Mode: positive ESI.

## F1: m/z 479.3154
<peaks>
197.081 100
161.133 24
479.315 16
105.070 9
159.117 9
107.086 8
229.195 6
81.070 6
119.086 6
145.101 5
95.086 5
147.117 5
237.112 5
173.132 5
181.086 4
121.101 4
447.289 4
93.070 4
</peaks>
Formula only (level 4): ion C31H43O4+; adduct uncertain. Elutes at 8.3 min.
Peak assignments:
- 81.070 C6H9+
- 95.086 C7H11+
- 105.070 C8H9+
- 107.086 C8H11+
- 119.086 C9H11+
- 145.101 C11H13+
- 147.117 C11H15+
- 159.117 C12H15+
- 161.133 C12H17+
- 173.132 C13H17+
- 181.086 C10H13O3+
- 197.081 C10H13O4+
- 229.195 C17H25+
- 237.112 C13H17O4+
- 447.289 C30H39O3+
- 479.315 C31H43O4+ (precursor)

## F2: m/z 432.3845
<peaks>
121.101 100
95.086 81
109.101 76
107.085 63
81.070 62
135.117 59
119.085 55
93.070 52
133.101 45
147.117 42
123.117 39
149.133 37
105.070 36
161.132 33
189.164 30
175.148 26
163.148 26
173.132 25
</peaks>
Ion formula C28H50NO2+; adduct and structure open. Elutes at 8.7 min.
Peak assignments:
- 81.070 C6H9+
- 93.070 C7H9+
- 95.086 C7H11+
- 105.070 C8H9+
- 107.085 C8H11+
- 109.101 C8H13+
- 119.085 C9H11+
- 123.117 C9H15+
- 135.117 C10H15+
- 147.117 C11H15+
- 149.133 C11H17+
- 161.132 C12H17+
- 163.148 C12H19+
- 173.132 C13H17+
- 175.148 C13H19+
- 189.164 C14H21+

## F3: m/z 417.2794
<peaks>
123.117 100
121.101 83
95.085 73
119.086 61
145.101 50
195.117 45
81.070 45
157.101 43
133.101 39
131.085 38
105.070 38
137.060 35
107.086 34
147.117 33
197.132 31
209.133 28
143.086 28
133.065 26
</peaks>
Precursor ion composition C29H37O2+; no structure assigned. Elutes at 8.7 min.
Peak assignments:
- 81.070 C6H9+
- 95.085 C7H11+
- 105.070 C8H9+
- 107.086 C8H11+
- 119.086 C9H11+
- 123.117 C9H15+
- 131.085 C10H11+
- 133.065 C9H9O+
- 137.060 C8H9O2+
- 143.086 C11H11+
- 145.101 C11H13+
- 147.117 C11H15+
- 157.101 C12H13+
- 195.117 C15H15+
- 197.132 C15H17+
- 209.133 C16H17+

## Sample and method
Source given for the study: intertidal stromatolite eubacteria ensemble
Instrument: Q Exactive
Preparation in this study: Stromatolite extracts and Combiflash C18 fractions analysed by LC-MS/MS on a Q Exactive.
This injection: setting: intertidal pool
Title: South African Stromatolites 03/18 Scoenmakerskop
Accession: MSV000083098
